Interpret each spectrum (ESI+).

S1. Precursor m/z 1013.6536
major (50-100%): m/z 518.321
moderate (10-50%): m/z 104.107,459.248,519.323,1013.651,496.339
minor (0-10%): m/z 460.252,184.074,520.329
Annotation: The ion is C48H100N2NaO14P2+. Confidence 0.99. Eluted at 3.6 min.
Fragment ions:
  m/z 1013.651 precursor
  m/z 104.107 C5H14NO+

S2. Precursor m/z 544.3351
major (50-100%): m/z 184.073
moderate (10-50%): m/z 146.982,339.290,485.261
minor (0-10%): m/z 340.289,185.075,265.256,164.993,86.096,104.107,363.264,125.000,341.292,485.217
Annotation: The ion is C26H52NNaO7P+. Confidence 0.95. Eluted at 3.7 min.
Fragment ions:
  m/z 485.261 C23H43NaO7P+ (C3H9N lost)
  m/z 339.290 C21H39O3+
  m/z 146.982 C2H5NaO4P+
  m/z 104.107 C5H14NO+
  m/z 86.096 C5H12N+

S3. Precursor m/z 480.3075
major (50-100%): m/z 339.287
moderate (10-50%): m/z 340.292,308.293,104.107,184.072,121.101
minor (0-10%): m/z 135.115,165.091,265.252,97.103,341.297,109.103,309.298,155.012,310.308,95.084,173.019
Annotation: The ion is C23H47NO7P+. Class: Glycerophospholipids. Confidence 1.00. Eluted at 3.7 min.
Fragment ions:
  m/z 339.287 C21H39O3+
  m/z 308.293 C20H38NO+
  m/z 265.252 C18H33O+
  m/z 184.072 C5H15NO4P+
  m/z 165.091 C10H13O2+
  m/z 121.101 C9H13+
  m/z 104.107 C5H14NO+

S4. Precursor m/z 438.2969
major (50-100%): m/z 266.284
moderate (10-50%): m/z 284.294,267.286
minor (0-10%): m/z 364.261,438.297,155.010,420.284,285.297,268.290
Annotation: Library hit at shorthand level: LPE O-16:1 | C21H44NO6P | [M+H]+. (ether lysophosphatidylethanolamine). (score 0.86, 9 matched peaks). Eluted at 3.7 min.
Fragment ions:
  m/z 438.297 precursor
  m/z 364.261 C18H39NO4P+ (C3H6O2 lost)
  m/z 284.294 C18H38NO+
  m/z 266.284 C18H36N+
  m/z 155.010 C3H8O5P+

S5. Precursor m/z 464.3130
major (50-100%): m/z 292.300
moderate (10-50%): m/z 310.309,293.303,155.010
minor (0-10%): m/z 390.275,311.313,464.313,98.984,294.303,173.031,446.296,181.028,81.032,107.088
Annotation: Ion C23H47NO6P+, likely [M+H]+ of C23H46NO6P; structure open. Class: Glycerophospholipids. Confidence 0.95. Eluted at 3.9 min.
Structure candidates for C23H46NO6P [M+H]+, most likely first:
  CCCCCC=CCC=CCCCCCCCCNCCOP(=O)(O)OCC(O)CO (in silico), p=0.14
  something else, p=0.86
Fragment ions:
  m/z 464.313 precursor
  m/z 390.275 C20H41NO4P+ (C3H6O2 lost)
  m/z 310.309 C20H40NO+
  m/z 292.300 C20H38N+
  m/z 155.010 C3H8O5P+
  m/z 98.984 H4O4P+

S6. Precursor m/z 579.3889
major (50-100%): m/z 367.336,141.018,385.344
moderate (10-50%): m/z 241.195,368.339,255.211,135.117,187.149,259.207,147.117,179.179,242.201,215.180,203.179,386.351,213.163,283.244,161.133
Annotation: The ion is C33H55O8+. Class: Steroids and steroid derivatives. Confidence 0.99. Eluted at 3.9 min.
Fragment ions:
  m/z 385.344 C27H45O+
  m/z 367.336 C27H43+
  m/z 255.211 C19H27+
  m/z 241.195 C18H25+
  m/z 215.180 C16H23+
  m/z 213.163 C16H21+
  m/z 203.179 C15H23+
  m/z 187.149 C14H19+
  m/z 179.179 C13H23+
  m/z 161.133 C12H17+
  m/z 147.117 C11H15+
  m/z 141.018 C6H5O4+
  m/z 135.117 C10H15+

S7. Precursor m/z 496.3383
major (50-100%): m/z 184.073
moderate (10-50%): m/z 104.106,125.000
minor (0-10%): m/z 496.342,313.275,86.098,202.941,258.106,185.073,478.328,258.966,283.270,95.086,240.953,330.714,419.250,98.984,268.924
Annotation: Lipid: LPC 16:0 (C24H50NO7P, [M+H]+). Branching and the place of the chain on the backbone are not determined. Eluted at 4.0 min.
Fragment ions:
  m/z 496.342 precursor
  m/z 478.328 C24H49NO6P+ (H2O lost)
  m/z 313.275 C19H37O3+
  m/z 184.073 C5H15NO4P+
  m/z 125.000 C2H6O4P+

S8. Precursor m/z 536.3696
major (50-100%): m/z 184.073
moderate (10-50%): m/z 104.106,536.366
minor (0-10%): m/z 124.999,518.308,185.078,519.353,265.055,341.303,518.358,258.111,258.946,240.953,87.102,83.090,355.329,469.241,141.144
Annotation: Level 3: LPC 19:1 | C27H54NO7P | [M+H]+. Eluted at 4.1 min.
Fragment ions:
  m/z 536.366 precursor
  m/z 518.358 C27H53NO6P+ (H2O lost)
  m/z 341.303 C21H41O3+
  m/z 258.111 C8H21NO6P+
  m/z 184.073 C5H15NO4P+
  m/z 124.999 C2H6O4P+

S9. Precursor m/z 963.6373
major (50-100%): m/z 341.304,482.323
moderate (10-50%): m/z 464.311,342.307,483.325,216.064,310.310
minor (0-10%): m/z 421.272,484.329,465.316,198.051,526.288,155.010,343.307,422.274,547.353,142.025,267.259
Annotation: The ion is C46H97N2O14P2+. Class: Glycerophospholipids. Confidence 0.95. Eluted at 4.3 min.
Fragment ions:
  m/z 547.353 C25H57O8P2+
  m/z 482.323 C23H49NO7P+
  m/z 464.311 C23H47NO6P+
  m/z 341.304 C21H41O3+
  m/z 310.310 C20H40NO+
  m/z 216.064 C12H10NO3+
  m/z 198.051 C5H13NO5P+
  m/z 155.010 C3H8O5P+

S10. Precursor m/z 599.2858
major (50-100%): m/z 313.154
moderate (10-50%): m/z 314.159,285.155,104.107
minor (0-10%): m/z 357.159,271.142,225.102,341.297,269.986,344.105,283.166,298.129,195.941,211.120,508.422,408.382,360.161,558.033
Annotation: The ion is C34H39N4O6+. Confidence 0.94. Eluted at 4.3 min.
Fragment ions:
  m/z 357.159 C23H21N2O2+
  m/z 313.154 C18H21N2O3+
  m/z 298.129 C14H20NO6+
  m/z 285.155 C12H21N4O4+
  m/z 283.166 C14H23N2O4+
  m/z 225.102 C14H13N2O+
  m/z 211.120 C9H15N4O2+
  m/z 104.107 C5H14NO+

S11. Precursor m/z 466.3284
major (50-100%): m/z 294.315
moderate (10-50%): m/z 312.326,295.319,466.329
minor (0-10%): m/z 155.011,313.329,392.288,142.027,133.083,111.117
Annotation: Ion C23H49NO6P+, likely [M+H]+ of C23H48NO6P; structure open. Class: Glycerophospholipids. Confidence 0.96. Eluted at 4.5 min.
Structure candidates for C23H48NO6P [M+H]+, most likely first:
  CCCCCCCCC=CCCCCCCCCNCCOP(=O)(O)OCC(O)CO (in silico), p=0.09
  something else, p=0.91
Fragment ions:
  m/z 466.329 precursor
  m/z 312.326 C20H42NO+
  m/z 294.315 C20H40N+
  m/z 155.011 C3H8O5P+
  m/z 142.027 C2H9NO4P+

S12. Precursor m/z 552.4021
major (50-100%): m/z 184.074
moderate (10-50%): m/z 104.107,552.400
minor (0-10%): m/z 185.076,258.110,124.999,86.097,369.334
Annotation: LPC 20:0, C28H58NO7P, [M+H]+; lysophosphatidylcholine by its class-specific fragments. The spectrum gives chain length, not branching or attachment site. Eluted at 4.5 min.
Fragment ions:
  m/z 552.400 precursor
  m/z 258.110 C8H21NO6P+
  m/z 184.074 C5H15NO4P+
  m/z 124.999 C2H6O4P+
  m/z 104.107 C5H14NO+

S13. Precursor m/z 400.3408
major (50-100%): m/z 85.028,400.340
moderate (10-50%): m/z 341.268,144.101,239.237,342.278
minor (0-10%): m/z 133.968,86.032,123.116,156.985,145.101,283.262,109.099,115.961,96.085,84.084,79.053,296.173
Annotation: acylcarnitine; CAR 16:0; C23H45NO4; [M+H]+. Eluted at 4.5 min.
Fragment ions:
  m/z 400.340 precursor
  m/z 341.268 C20H37O4+ (C3H9N lost)
  m/z 283.262 C18H35O2+
  m/z 239.237 C16H31O+
  m/z 145.101 C11H13+
  m/z 144.101 C7H14NO2+
  m/z 123.116 C9H15+
  m/z 85.028 C4H5O2+

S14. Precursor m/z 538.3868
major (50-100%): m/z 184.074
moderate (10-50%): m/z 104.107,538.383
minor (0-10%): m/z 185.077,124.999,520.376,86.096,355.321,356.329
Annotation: LPC 19:0, C27H56NO7P, [M+H]+; lysophosphatidylcholine by its class-specific fragments. Branching and the place of the chain on the backbone are not determined. Eluted at 4.6 min.
Fragment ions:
  m/z 538.383 precursor
  m/z 520.376 C27H55NO6P+ (H2O lost)
  m/z 184.074 C5H15NO4P+
  m/z 124.999 C2H6O4P+
  m/z 104.107 C5H14NO+
  m/z 86.096 C5H12N+

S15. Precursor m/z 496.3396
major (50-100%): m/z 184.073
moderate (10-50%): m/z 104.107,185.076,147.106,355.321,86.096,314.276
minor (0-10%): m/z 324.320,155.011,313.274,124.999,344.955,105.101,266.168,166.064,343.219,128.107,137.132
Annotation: The ion is C24H51NO7P+. Class: Glycerophospholipids. Confidence 1.00. Eluted at 4.6 min.
Fragment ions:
  m/z 355.321 C22H43O3+
  m/z 313.274 C19H37O3+
  m/z 184.073 C5H15NO4P+
  m/z 155.011 C3H8O5P+
  m/z 137.132 C10H17+
  m/z 128.107 C7H14NO+
  m/z 124.999 C2H6O4P+
  m/z 104.107 C5H14NO+
  m/z 86.096 C5H12N+

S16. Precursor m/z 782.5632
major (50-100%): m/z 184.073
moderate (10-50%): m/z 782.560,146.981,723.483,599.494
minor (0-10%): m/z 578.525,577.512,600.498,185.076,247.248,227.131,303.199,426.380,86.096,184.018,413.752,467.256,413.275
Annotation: The ion is C42H82NNaO8P+. Class: Glycerophospholipids. Confidence 0.97. Eluted at 4.8 min.
Fragment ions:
  m/z 782.560 precursor
  m/z 600.498 C36H67NNaO4+
  m/z 146.981 C2H5NaO4P+
  m/z 86.096 C5H12N+

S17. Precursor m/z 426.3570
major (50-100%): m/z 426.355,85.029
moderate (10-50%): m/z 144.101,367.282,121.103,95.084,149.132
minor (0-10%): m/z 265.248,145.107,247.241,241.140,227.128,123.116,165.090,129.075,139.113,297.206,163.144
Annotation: Lipid: CAR 18:1 (C25H47NO4, [M+H]+). Double-bond position and branching are not determined. Eluted at 4.8 min.
Fragment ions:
  m/z 426.355 precursor
  m/z 367.282 C22H39O4+ (C3H9N lost)
  m/z 297.206 C17H29O4+
  m/z 247.241 C18H31+
  m/z 227.128 C12H19O4+
  m/z 165.090 C10H13O2+
  m/z 149.132 C11H17+
  m/z 144.101 C7H14NO2+
  m/z 123.116 C9H15+
  m/z 85.029 C4H5O2+

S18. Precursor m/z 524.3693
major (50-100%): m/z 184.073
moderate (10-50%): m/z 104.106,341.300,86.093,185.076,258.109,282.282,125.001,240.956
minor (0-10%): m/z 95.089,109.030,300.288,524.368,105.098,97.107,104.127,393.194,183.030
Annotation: Level 3: LPC 18:0 | C26H54NO7P | [M+H]+. Eluted at 4.9 min.
Fragment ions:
  m/z 524.368 precursor
  m/z 300.288 C18H38NO2+
  m/z 258.109 C8H21NO6P+
  m/z 184.073 C5H15NO4P+

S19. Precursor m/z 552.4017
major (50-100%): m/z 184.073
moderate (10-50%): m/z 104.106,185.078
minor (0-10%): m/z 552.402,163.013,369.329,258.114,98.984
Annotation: [M+H]+ of LPC 20:0, C28H58NO7P (rule-based lipid annotation). Branching and the place of the chain on the backbone are not determined. Eluted at 5.2 min.
Fragment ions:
  m/z 552.402 precursor
  m/z 184.073 C5H15NO4P+
  m/z 104.106 C5H14NO+

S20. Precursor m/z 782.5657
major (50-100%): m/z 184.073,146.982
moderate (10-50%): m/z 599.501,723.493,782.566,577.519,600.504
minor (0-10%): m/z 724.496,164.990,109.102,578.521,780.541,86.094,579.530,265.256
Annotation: The ion is C42H82NNaO8P+. Confidence 1.00. Eluted at 5.2 min.
Fragment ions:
  m/z 782.566 precursor
  m/z 723.493 C39H73NaO8P+ (C3H9N lost)
  m/z 577.519 C37H69O4+
  m/z 146.982 C2H5NaO4P+
  m/z 109.102 C8H13+

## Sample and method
Sample origin: Mus musculus
Mass spectrometer: impact
Study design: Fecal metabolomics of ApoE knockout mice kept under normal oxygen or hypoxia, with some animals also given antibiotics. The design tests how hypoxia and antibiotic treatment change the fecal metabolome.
Material: feces
Genotype: ApoE knockout
Study: ApoE-Knockout Mice Hypoxia Antibiotics
Keywords: Fecal, Mouse, Hypoxia
Repository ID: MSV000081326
